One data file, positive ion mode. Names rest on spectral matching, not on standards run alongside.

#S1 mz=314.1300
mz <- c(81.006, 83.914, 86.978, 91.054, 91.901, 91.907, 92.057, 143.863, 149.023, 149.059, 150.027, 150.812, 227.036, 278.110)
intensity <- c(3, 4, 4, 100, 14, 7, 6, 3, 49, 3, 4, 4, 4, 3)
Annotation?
No annotation. RT 8.9 min.

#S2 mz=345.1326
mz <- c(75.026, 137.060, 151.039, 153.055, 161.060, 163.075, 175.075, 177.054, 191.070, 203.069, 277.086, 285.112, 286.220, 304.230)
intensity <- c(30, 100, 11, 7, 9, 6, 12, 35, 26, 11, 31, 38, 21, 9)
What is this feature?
Composition C19H21O6+; not identified further. RT 8.9 min.

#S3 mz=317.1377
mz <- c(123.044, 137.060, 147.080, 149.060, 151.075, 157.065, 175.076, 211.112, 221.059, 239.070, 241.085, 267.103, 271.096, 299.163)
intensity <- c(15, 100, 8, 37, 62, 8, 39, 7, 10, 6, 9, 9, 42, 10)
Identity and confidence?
Ion C18H21O5+, likely [M+H]+ of C18H20O5; structure open. RT 8.9 min.

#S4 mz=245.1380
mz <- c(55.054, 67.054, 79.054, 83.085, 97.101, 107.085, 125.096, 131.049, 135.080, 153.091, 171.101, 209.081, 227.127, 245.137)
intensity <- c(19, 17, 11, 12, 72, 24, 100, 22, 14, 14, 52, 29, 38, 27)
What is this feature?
Composition C12H21O5+; not identified further. RT 8.9 min.

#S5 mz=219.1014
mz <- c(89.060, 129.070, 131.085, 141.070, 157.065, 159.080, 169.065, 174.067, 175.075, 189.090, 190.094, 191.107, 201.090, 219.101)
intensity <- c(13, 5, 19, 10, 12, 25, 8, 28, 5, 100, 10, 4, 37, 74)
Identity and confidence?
Composition C13H15O3+; not identified further. RT 9.0 min.

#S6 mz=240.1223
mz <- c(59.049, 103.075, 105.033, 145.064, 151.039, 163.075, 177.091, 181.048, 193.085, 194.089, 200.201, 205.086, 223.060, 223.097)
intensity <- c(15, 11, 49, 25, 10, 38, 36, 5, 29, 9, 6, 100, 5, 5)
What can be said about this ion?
Ion C12H18NO4+, likely [M+NH4]+ of C12H14O4; structure open. RT 9.0 min.

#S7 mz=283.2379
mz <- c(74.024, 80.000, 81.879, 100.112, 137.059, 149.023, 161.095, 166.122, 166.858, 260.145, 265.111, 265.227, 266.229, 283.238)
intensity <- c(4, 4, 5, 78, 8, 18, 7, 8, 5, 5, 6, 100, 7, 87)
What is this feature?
Ion C16H31N2O2+, likely [M+H]+ of C16H30N2O2; structure open. RT 9.1 min.
Ranked candidates for C16H30N2O2 [M+H]+: 1,8-diazacyclooctadecane-9,18-dione, O=C1CCCCCCCCC(=O)NCCCCCCN1, p=0.45 | not listed, p=0.55

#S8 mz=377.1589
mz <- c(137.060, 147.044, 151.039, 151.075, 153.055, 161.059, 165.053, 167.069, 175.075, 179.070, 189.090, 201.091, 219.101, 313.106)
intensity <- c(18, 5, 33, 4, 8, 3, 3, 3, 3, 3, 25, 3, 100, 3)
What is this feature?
Ion C20H25O7+, likely [M+H]+ of C20H24O7; structure open. RT 9.1 min.

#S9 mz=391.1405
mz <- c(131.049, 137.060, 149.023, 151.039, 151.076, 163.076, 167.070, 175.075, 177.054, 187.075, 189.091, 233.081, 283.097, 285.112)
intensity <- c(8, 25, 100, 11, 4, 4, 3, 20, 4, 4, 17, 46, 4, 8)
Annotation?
Ion C20H23O8+, likely [M+H]+ of C20H22O8; structure open. RT 9.1 min.

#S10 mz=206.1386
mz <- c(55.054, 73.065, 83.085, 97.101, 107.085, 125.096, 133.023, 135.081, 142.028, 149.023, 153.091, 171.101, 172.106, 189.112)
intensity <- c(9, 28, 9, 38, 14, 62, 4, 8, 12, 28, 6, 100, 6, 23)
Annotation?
Ion C9H20NO4+, likely [M+NH4]+ of C9H16O4; structure open. Class: Fatty Acyls. RT 9.3 min.
Ranked candidates for C9H16O4 [M+NH4]+: Azelaic acid, O=C(O)CCCCCCCC(=O)O, p=0.36 | not listed, p=0.64

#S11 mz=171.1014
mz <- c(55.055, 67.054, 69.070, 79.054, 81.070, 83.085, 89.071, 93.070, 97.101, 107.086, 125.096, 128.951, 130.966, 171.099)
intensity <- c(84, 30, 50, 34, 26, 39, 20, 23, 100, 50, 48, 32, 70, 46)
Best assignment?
Composition C9H15O3+; not identified further. Class: Lactones. May be an in-source fragment of S10. RT 9.3 min.

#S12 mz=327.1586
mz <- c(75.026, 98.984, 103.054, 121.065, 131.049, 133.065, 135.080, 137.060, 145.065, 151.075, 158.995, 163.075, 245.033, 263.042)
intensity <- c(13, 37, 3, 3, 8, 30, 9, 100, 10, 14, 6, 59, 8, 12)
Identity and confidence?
Composition C20H23O4+; not identified further. RT 9.3 min.
Ranked candidates: Secoisolariciresinol, COc1cc(CC(CO)C(CO)Cc2ccc(O)c(OC)c2)ccc1O as [M+H-2H2O]+, p=0.30 | CC=Cc1cc(OC)c2c(c1)C(C)C(c1ccc(O)c(OC)c1)O2 as [M+H]+, p=0.05 | not listed, p=0.65

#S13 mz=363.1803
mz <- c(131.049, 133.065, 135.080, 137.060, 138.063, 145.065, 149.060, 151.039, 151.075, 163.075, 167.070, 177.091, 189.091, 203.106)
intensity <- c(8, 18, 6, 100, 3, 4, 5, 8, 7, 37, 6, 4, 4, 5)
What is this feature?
[M+H]+ of C20H26O6. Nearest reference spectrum Secoisolariciresinol, COc1cc(CC(CO)C(CO)Cc2ccc(O)c(OC)c2)ccc1O; the fit is partial, so an isomer is as likely. (Lignans, neolignans and related compounds / Dibenzylbutane lignans). RT 9.4 min.

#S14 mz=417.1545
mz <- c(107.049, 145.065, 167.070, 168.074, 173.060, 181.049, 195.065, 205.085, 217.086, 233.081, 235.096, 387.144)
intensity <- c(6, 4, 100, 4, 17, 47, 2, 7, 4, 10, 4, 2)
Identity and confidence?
Composition C22H25O8+; not identified further. Class: Furanoid lignans. RT 9.4 min.
Ranked candidates for C22H26O9 [M+H-H2O]+: Ciwujiatone, COc1cc(C(=O)C2COC(c3cc(OC)c(O)c(OC)c3)C2CO)cc(OC)c1O, p=0.34 | not listed, p=0.66

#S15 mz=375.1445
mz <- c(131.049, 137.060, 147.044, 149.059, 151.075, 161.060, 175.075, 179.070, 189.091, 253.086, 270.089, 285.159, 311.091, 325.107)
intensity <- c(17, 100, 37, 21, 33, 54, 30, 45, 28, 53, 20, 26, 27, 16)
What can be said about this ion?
Composition C20H23O7+; not identified further. RT 9.4 min.
Ranked candidates for C20H22O7 [M+H]+: COc1cc(C2Oc3c(OC)cc(C(=O)CCO)cc3C2CO)ccc1O, p=0.18 | COc1cc(C2Oc3cc(C=CCO)cc(OC)c3OC2CO)ccc1O, p=0.03 | not listed, p=0.79

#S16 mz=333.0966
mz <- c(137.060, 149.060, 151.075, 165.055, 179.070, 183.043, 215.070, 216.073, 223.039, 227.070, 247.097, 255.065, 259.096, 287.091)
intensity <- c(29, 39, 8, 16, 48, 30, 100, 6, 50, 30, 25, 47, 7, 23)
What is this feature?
Ion C17H17O7+, likely [M+H]+ of C17H16O7; structure open. RT 9.4 min.

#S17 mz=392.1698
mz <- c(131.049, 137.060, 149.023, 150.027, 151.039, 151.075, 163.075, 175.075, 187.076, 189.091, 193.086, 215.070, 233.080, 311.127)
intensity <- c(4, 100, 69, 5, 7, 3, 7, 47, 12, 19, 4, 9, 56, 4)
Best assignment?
Ion C20H26NO7+, likely [M+NH4]+ of C20H22O7; structure open. RT 9.4 min.
Ranked candidates for C20H22O7 [M+NH4]+: Nortrachelogenin, COc1cc(CC2COC(=O)C2(O)Cc2ccc(O)c(OC)c2)ccc1O, p=0.28 | Hydroxymatairesinol, COc1cc(CC2C(=O)OCC2C(O)c2ccc(O)c(OC)c2)ccc1O, p=0.10 | not listed, p=0.62

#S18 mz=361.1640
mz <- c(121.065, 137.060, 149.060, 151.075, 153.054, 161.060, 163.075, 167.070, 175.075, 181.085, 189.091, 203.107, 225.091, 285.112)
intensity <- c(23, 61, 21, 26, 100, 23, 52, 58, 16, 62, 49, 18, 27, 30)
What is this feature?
Composition C20H25O6+; not identified further. RT 9.4 min.

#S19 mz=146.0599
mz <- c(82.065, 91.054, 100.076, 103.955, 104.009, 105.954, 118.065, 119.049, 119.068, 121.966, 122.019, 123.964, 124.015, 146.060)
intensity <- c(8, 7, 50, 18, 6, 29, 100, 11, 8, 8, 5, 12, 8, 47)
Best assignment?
Composition C9H8NO+; not identified further. RT 9.5 min.

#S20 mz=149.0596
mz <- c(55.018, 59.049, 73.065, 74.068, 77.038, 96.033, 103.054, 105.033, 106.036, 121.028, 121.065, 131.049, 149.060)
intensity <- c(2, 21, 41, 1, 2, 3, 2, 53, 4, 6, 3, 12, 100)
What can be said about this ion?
Composition C9H9O2+; not identified further. Co-elutes with S18, which gives this ion as a fragment: possibly formed in the source. RT 9.5 min.

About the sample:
Organisms in the study include: Bacteria, Fungi
MS platform: Q Exactive Plus
Study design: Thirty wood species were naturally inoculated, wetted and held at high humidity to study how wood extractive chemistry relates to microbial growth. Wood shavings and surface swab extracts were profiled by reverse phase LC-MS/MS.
This injection: method: reverse phase LC-MS/MS, Q Exactive Plus; material: wood shavings extract; extract: 50% methanol soak
Title: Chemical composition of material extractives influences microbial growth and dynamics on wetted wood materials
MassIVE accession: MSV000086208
